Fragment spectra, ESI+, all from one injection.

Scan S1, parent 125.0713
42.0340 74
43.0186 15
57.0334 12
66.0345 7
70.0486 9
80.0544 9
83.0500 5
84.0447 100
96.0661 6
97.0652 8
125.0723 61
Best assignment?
Composition C6H9N2O+; not identified further. Estimated probability 0.91. Elutes at 3318 s.
Annotated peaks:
- 42.0340 C2H4N+ loss of C4H5NO
- 43.0186 C2H3O+ loss of C4H6N2
- 57.0334 C3H5O+ loss of C3H4N2
- 66.0345 C4H4N+ loss of C2H5NO
- 83.0500 C5H7O+ loss of CH2N2
- 84.0447 C4H6NO+ loss of C2H3N
- 125.0723 C6H9N2O+ (precursor)

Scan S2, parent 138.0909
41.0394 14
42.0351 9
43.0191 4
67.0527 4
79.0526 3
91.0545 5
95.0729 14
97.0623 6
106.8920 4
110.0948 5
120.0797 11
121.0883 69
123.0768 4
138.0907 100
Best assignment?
C8H12NO+; most likely C8H11NO as [M+H]+. No structure assigned. Estimated probability 0.73. Elutes at 3356 s.
Chance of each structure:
- 2,4,6-Trimethylpyridine 1-oxide, Cc1cc(C)[n+]([O-])c(C)c1 as [M+H]+, p=25%
- 1-hydroxy-2,4,5-trimethylpyridin-1-ium, Cc1cc(C)[n+](O)cc1C as [M]+, p=13%
- 1-hydroxy-2,3,6-trimethylpyridin-1-ium, Cc1ccc(C)[n+](O)c1C as [M]+, p=9%
- 1-hydroxy-2,3,4-trimethylpyridin-1-ium, Cc1cc[n+](O)c(C)c1C as [M]+, p=7%
- 2,3,5-trimethyl-1-oxidopyridin-1-ium, Cc1cc(C)c(C)[n+]([O-])c1 as [M+H]+, p=4%
- something else, p=42%
Annotated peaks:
- 41.0394 C3H5+ loss of C5H7NO
- 42.0351 C2H4N+ loss of C6H8O
- 43.0191 C2H3O+ loss of C6H9N
- 67.0527 C5H7+ loss of C3H5NO
- 91.0545 C7H7+ loss of CH5NO
- 120.0797 C8H10N+ loss of H2O
- 138.0907 C8H12NO+ (precursor)

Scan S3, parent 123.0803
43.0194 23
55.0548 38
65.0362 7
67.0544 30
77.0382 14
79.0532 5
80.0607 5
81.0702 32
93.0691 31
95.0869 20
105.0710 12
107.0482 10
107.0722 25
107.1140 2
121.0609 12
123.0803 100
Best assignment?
Composition C8H11O+; not identified further. Estimated probability 1.00. Elutes at 3341 s.
Annotated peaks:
- 55.0548 C4H7+ loss of C4H4O
- 67.0544 C5H7+ loss of C3H4O
- 77.0382 C6H5+ loss of C2H6O
- 79.0532 C6H7+ loss of C2H4O
- 81.0702 C6H9+ loss of C2H2O
- 93.0691 C7H9+ loss of CH2O
- 95.0869 C7H11+ loss of CO
- 105.0710 C8H9+ loss of H2O
- 107.0482 C7H7O+ loss of CH4
- 123.0803 C8H11O+ (precursor)

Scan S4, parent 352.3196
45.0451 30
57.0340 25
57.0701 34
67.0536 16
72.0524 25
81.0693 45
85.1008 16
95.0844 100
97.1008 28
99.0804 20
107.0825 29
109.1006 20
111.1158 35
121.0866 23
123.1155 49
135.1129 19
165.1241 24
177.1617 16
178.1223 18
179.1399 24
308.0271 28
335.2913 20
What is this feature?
Composition C22H42NO2+; not identified further. Estimated probability 0.95. Elutes at 3318 s.
Annotated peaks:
- 57.0340 C3H5O+
- 57.0701 C4H9+
- 67.0536 C5H7+
- 81.0693 C6H9+
- 85.1008 C6H13+
- 95.0844 C7H11+
- 97.1008 C7H13+
- 99.0804 C6H11O+
- 109.1006 C8H13+
- 111.1158 C8H15+
- 123.1155 C9H15+
- 178.1223 C11H16NO+ loss of C11H26O
- 335.2913 C22H39O2+ loss of NH3

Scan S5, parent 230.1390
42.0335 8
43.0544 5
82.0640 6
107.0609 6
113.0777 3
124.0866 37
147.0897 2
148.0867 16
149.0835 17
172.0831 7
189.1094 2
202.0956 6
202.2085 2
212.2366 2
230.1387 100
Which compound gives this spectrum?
Composition C12H16N5+; not identified further. Class: Diazines. Estimated probability 1.00. Elutes at 3337 s.
Annotated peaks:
- 42.0335 C2H4N+ loss of C10H12N4
- 43.0544 C3H7+ loss of C9H9N5
- 82.0640 C5H8N+ loss of C7H8N4
- 107.0609 C6H7N2+ loss of C6H9N3
- 124.0866 C6H10N3+ loss of C6H6N2
- 148.0867 C8H10N3+ loss of C4H6N2
- 149.0835 C7H9N4+ loss of C5H7N
- 230.1387 C12H16N5+ (precursor)

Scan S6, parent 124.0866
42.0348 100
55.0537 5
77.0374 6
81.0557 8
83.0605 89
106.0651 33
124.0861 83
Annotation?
Composition C6H10N3+; not identified further. Estimated probability 1.00. Elutes at 3348 s.
Annotated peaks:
- 42.0348 C2H4N+ loss of C4H6N2
- 55.0537 C4H7+ loss of C2H3N3
- 83.0605 C4H7N2+ loss of C2H3N
- 124.0861 C6H10N3+ (precursor)

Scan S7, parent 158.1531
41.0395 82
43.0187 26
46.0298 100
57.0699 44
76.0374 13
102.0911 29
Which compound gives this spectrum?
C9H20NO+; most likely C9H19NO as [M+H]+. No structure assigned. Class: Carboxylic acids and derivatives. Estimated probability 0.97. Elutes at 3324 s.
Annotated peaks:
- 41.0395 C3H5+ loss of C6H15NO
- 43.0187 C2H3O+ loss of C7H17N
- 46.0298 CH4NO+ loss of C8H16
- 57.0699 C4H9+ loss of C5H11NO
- 102.0911 C5H12NO+ loss of C4H8

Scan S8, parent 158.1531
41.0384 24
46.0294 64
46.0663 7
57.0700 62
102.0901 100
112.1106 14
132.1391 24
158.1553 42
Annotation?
C9H20NO+; most likely C9H19NO as [M+H]+. No structure assigned. Class: Carboxylic acids and derivatives. Estimated probability 0.97. Elutes at 3358 s.
Annotated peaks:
- 41.0384 C3H5+ loss of C6H15NO
- 46.0294 CH4NO+ loss of C8H16
- 46.0663 C2H8N+ loss of C7H12O
- 57.0700 C4H9+ loss of C5H11NO
- 102.0901 C5H12NO+ loss of C4H8
- 112.1106 C7H14N+ loss of C2H6O
- 132.1391 C7H18NO+ loss of C2H2
- 158.1553 C9H20NO+ (precursor)

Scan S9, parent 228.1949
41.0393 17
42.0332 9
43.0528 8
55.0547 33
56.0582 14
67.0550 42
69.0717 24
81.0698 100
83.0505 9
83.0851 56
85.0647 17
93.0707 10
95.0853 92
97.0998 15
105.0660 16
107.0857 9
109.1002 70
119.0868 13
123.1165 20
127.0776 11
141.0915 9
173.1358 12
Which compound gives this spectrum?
Composition C13H26NO2+; not identified further. Estimated probability 1.00. Elutes at 3326 s.
Annotated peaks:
- 41.0393 C3H5+ loss of C10H21NO2
- 42.0332 C2H4N+ loss of C11H22O2
- 43.0528 C3H7+ loss of C10H19NO2
- 55.0547 C4H7+ loss of C9H19NO2
- 67.0550 C5H7+ loss of C8H19NO2
- 81.0698 C6H9+ loss of C7H17NO2
- 83.0505 C5H7O+ loss of C8H19NO
- 83.0851 C6H11+ loss of C7H15NO2
- 85.0647 C5H9O+ loss of C8H17NO
- 93.0707 C7H9+ loss of C6H17NO2
- 95.0853 C7H11+ loss of C6H15NO2
- 97.0998 C7H13+ loss of C6H13NO2
- 107.0857 C8H11+ loss of C5H15NO2
- 109.1002 C8H13+ loss of C5H13NO2
- 119.0868 C9H11+ loss of C4H15NO2
- 123.1165 C9H15+ loss of C4H11NO2
- 141.0915 C8H13O2+ loss of C5H13N

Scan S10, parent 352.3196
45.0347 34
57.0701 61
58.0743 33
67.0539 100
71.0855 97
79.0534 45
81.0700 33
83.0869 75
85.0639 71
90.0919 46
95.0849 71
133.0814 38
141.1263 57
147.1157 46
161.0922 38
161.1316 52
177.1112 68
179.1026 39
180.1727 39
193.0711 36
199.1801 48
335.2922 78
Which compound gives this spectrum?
Composition C22H42NO2+; not identified further. Estimated probability 0.90. Elutes at 3350 s.
Annotated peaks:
- 45.0347 C2H5O+
- 57.0701 C4H9+
- 67.0539 C5H7+
- 71.0855 C5H11+
- 79.0534 C6H7+
- 81.0700 C6H9+
- 83.0869 C6H11+
- 85.0639 C5H9O+
- 90.0919 C4H12NO+
- 95.0849 C7H11+
- 141.1263 C9H17O+
- 147.1157 C11H15+
- 161.1316 C12H17+ loss of C10H25NO2
- 335.2922 C22H39O2+ loss of NH3

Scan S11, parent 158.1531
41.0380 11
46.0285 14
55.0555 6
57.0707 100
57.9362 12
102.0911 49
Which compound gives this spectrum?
C9H20NO+; most likely C9H19NO as [M+H]+. No structure assigned. Estimated probability 0.97. Elutes at 3322 s.
Annotated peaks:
- 41.0380 C3H5+ loss of C6H15NO
- 46.0285 CH4NO+ loss of C8H16
- 55.0555 C4H7+ loss of C5H13NO
- 57.0707 C4H9+ loss of C5H11NO
- 102.0911 C5H12NO+ loss of C4H8

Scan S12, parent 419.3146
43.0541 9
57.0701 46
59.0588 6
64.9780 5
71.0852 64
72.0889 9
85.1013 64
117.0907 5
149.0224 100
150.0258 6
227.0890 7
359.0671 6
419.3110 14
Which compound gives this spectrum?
Neutral formula C26H42O4 ([M+H]+); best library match Bis(3,5,5-trimethylhexyl) phthalate, SMILES CC(CCOC(=O)c1ccccc1C(=O)OCCC(C)CC(C)(C)C)CC(C)(C)C. A positional isomer or stereoisomer could give the same spectrum. Elutes at 3327 s.
Annotated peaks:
- 43.0541 C3H7+
- 57.0701 C4H9+
- 71.0852 C5H11+
- 85.1013 C6H13+
- 149.0224 C8H5O3+
- 419.3110 C26H43O4+ (precursor)

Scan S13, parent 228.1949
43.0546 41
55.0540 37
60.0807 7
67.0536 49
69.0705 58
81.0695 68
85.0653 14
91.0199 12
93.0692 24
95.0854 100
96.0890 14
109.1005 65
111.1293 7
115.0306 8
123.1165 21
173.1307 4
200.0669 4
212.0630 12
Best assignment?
Composition C13H26NO2+; not identified further. Class: Fatty Acyls. Estimated probability 1.00. Elutes at 3324 s.
Annotated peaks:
- 43.0546 C3H7+ loss of C10H19NO2
- 55.0540 C4H7+ loss of C9H19NO2
- 60.0807 C3H10N+ loss of C10H16O2
- 67.0536 C5H7+ loss of C8H19NO2
- 69.0705 C5H9+ loss of C8H17NO2
- 81.0695 C6H9+ loss of C7H17NO2
- 85.0653 C5H9O+ loss of C8H17NO
- 93.0692 C7H9+ loss of C6H17NO2
- 95.0854 C7H11+ loss of C6H15NO2
- 109.1005 C8H13+ loss of C5H13NO2
- 123.1165 C9H15+ loss of C4H11NO2

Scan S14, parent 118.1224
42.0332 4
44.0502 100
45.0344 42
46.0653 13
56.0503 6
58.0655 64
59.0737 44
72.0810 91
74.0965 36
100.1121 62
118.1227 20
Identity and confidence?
C6H15NO, seen as [M+H]+. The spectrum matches N,N-Diethylethanolamine, CCN(CC)CCO (MSI level 2). Class: Organic nitrogen compounds / Organonitrogen compounds. Elutes at 3331 s.
Annotated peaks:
- 44.0502 C2H6N+ loss of C4H10O
- 45.0344 C2H5O+ loss of C4H11N
- 46.0653 C2H8N+ loss of C4H8O
- 56.0503 C3H6N+ loss of C3H10O
- 58.0655 C3H8N+ loss of C3H8O
- 72.0810 C4H10N+ loss of C2H6O
- 74.0965 C4H12N+ loss of C2H4O
- 100.1121 C6H14N+ loss of H2O
- 118.1227 C6H16NO+ (precursor)

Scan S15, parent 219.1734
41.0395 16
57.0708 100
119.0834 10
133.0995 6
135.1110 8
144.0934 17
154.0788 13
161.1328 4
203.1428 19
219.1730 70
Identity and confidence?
Composition C15H23O+; not identified further. Estimated probability 1.00. Elutes at 3343 s.
Chance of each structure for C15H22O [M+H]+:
- C=C1C=C(C(C)(C)C)C(=O)C(C(C)(C)C)=C1, p=8%
- 3,5-Di-tert-butylbenzaldehyde, CC(C)(C)c1cc(C=O)cc(C(C)(C)C)c1, p=5%
- something else, p=87%
Annotated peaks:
- 41.0395 C3H5+ loss of C12H18O
- 57.0708 C4H9+ loss of C11H14O
- 161.1328 C12H17+ loss of C3H6O
- 203.1428 C14H19O+ loss of CH4
- 219.1730 C15H23O+ (precursor)

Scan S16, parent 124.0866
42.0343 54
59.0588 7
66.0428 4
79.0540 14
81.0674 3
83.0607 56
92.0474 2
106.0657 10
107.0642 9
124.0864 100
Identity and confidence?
Composition C6H10N3+; not identified further. Estimated probability 1.00. Elutes at 3346 s.
Annotated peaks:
- 42.0343 C2H4N+ loss of C4H6N2
- 83.0607 C4H7N2+ loss of C2H3N
- 124.0864 C6H10N3+ (precursor)

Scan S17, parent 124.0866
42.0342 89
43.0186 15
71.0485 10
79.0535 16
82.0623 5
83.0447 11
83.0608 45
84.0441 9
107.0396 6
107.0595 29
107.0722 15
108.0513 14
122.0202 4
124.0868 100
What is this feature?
Composition C6H10N3+; not identified further. Estimated probability 1.00. Elutes at 3315 s.
Annotated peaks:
- 42.0342 C2H4N+ loss of C4H6N2
- 83.0608 C4H7N2+ loss of C2H3N
- 107.0595 C6H7N2+ loss of NH3
- 124.0868 C6H10N3+ (precursor)

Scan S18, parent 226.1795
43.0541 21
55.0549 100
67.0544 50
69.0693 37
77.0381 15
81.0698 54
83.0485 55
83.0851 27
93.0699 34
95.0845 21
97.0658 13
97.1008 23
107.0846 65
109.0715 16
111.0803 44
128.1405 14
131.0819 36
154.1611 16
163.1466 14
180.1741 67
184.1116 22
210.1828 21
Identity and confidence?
Ion formula probably C13H24NO2+. Estimated probability 0.88. Elutes at 3335 s.
Annotated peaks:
- 43.0541 C3H7+ loss of C10H17NO2
- 55.0549 C4H7+ loss of C9H17NO2
- 67.0544 C5H7+ loss of C8H17NO2
- 69.0693 C5H9+ loss of C8H15NO2
- 77.0381 C6H5+ loss of C7H19NO2
- 81.0698 C6H9+ loss of C7H15NO2
- 83.0485 C5H7O+ loss of C8H17NO
- 83.0851 C6H11+ loss of C7H13NO2
- 93.0699 C7H9+ loss of C6H15NO2
- 95.0845 C7H11+ loss of C6H13NO2
- 97.0658 C6H9O+ loss of C7H15NO
- 97.1008 C7H13+ loss of C6H11NO2
- 107.0846 C8H11+ loss of C5H13NO2
- 111.0803 C7H11O+ loss of C6H13NO
- 163.1466 C12H19+ loss of CH5NO2
- 180.1741 C12H22N+ loss of CH2O2

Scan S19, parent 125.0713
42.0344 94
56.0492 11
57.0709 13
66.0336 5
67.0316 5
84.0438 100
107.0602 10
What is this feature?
Composition C6H9N2O+; not identified further. Estimated probability 0.91. Elutes at 3352 s.
Annotated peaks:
- 42.0344 C2H4N+ loss of C4H5NO
- 56.0492 C3H6N+ loss of C3H3NO
- 57.0709 C4H9+ loss of C2N2O
- 66.0336 C4H4N+ loss of C2H5NO
- 84.0438 C4H6NO+ loss of C2H3N
- 107.0602 C6H7N2+ loss of H2O

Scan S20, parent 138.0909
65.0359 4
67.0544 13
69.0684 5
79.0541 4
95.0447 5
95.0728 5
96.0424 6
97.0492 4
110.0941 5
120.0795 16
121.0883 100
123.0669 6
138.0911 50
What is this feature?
Composition C8H12NO+; not identified further. Estimated probability 1.00. Elutes at 3323 s.
Chance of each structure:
- 2,4,6-Trimethylpyridine 1-oxide, Cc1cc(C)[n+]([O-])c(C)c1 as [M+H]+, p=9%
- 1-hydroxy-2,4,5-trimethylpyridin-1-ium, Cc1cc(C)[n+](O)cc1C as [M]+, p=5%
- 1-hydroxy-3,4,5-trimethylpyridin-1-ium, Cc1c[n+](O)cc(C)c1C as [M]+, p=5%
- something else, p=81%
Annotated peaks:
- 67.0544 C5H7+ loss of C3H5NO
- 69.0684 C5H9+ loss of C3H3NO
- 79.0541 C6H7+ loss of C2H5NO
- 120.0795 C8H10N+ loss of H2O
- 138.0911 C8H12NO+ (precursor)

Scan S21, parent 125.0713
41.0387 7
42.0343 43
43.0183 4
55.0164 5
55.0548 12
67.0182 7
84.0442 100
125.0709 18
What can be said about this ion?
Composition C6H9N2O+; not identified further. Estimated probability 0.91. Elutes at 3320 s.
Annotated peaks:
- 41.0387 C3H5+ loss of C3H4N2O
- 42.0343 C2H4N+ loss of C4H5NO
- 43.0183 C2H3O+ loss of C4H6N2
- 55.0164 C3H3O+ loss of C3H6N2
- 55.0548 C4H7+ loss of C2H2N2O
- 67.0182 C4H3O+ loss of C2H6N2
- 84.0442 C4H6NO+ loss of C2H3N
- 125.0709 C6H9N2O+ (precursor)

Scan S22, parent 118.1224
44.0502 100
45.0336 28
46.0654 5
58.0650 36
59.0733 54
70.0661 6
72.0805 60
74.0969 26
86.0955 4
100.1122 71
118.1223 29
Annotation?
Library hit: N,N-Diethylethanolamine; C6H15NO; [M+H]+; CCN(CC)CCO. No standard was run, so an isomer is possible. Compound class: Organic nitrogen compounds / Organonitrogen compounds. Elutes at 3329 s.
Annotated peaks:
- 44.0502 C2H6N+ loss of C4H10O
- 45.0336 C2H5O+ loss of C4H11N
- 46.0654 C2H8N+ loss of C4H8O
- 58.0650 C3H8N+ loss of C3H8O
- 70.0661 C4H8N+ loss of C2H8O
- 72.0805 C4H10N+ loss of C2H6O
- 74.0969 C4H12N+ loss of C2H4O
- 100.1122 C6H14N+ loss of H2O
- 118.1223 C6H16NO+ (precursor)

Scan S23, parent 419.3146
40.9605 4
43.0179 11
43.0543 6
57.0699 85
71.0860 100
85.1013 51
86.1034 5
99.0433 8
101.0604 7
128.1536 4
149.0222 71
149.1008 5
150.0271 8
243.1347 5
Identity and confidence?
[M+H]+, C26H42O4, CC(CCOC(=O)c1ccccc1C(=O)OCCC(C)CC(C)(C)C)CC(C)(C)C, Bis(3,5,5-trimethylhexyl) phthalate [level 2] No standard was run, so an isomer is possible. Elutes at 3327 s.
Annotated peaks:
- 43.0543 C3H7+
- 57.0699 C4H9+
- 71.0860 C5H11+
- 85.1013 C6H13+
- 149.0222 C8H5O3+

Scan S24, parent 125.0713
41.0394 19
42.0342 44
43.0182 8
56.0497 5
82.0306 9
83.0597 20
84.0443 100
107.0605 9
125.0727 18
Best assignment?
Composition C6H9N2O+; not identified further. Estimated probability 0.91. Elutes at 3355 s.
Annotated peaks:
- 41.0394 C3H5+ loss of C3H4N2O
- 42.0342 C2H4N+ loss of C4H5NO
- 43.0182 C2H3O+ loss of C4H6N2
- 56.0497 C3H6N+ loss of C3H3NO
- 83.0597 C4H7N2+ loss of C2H2O
- 84.0443 C4H6NO+ loss of C2H3N
- 107.0605 C6H7N2+ loss of H2O

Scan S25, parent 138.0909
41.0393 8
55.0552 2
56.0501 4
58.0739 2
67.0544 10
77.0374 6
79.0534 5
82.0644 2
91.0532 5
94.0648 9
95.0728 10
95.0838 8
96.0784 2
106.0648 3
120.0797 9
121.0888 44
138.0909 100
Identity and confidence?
C8H12NO+; most likely C8H11NO as [M+H]+. No structure assigned. Estimated probability 0.72. Elutes at 3325 s.
Chance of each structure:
- 2,4,6-Trimethylpyridine 1-oxide, Cc1cc(C)[n+]([O-])c(C)c1 as [M+H]+, p=25%
- 1-hydroxy-2,4,5-trimethylpyridin-1-ium, Cc1cc(C)[n+](O)cc1C as [M]+, p=13%
- 1-hydroxy-2,3,6-trimethylpyridin-1-ium, Cc1ccc(C)[n+](O)c1C as [M]+, p=9%
- 1-hydroxy-2,3,4-trimethylpyridin-1-ium, Cc1cc[n+](O)c(C)c1C as [M]+, p=7%
- 2,3,5-trimethyl-1-oxidopyridin-1-ium, Cc1cc(C)c(C)[n+]([O-])c1 as [M+H]+, p=4%
- something else, p=42%
Annotated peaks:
- 41.0393 C3H5+ loss of C5H7NO
- 55.0552 C4H7+ loss of C4H5NO
- 56.0501 C3H6N+ loss of C5H6O
- 67.0544 C5H7+ loss of C3H5NO
- 77.0374 C6H5+ loss of C2H7NO
- 79.0534 C6H7+ loss of C2H5NO
- 82.0644 C5H8N+ loss of C3H4O
- 91.0532 C7H7+ loss of CH5NO
- 94.0648 C6H8N+ loss of C2H4O
- 106.0648 C7H8N+ loss of CH4O
- 120.0797 C8H10N+ loss of H2O
- 138.0909 C8H12NO+ (precursor)

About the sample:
Organism or sample type: Homo sapiens
Acquired on: 6545 Q-TOF LC/MS
Dataset: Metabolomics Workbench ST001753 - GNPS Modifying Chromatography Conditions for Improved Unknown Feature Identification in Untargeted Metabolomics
Tags: GNPS
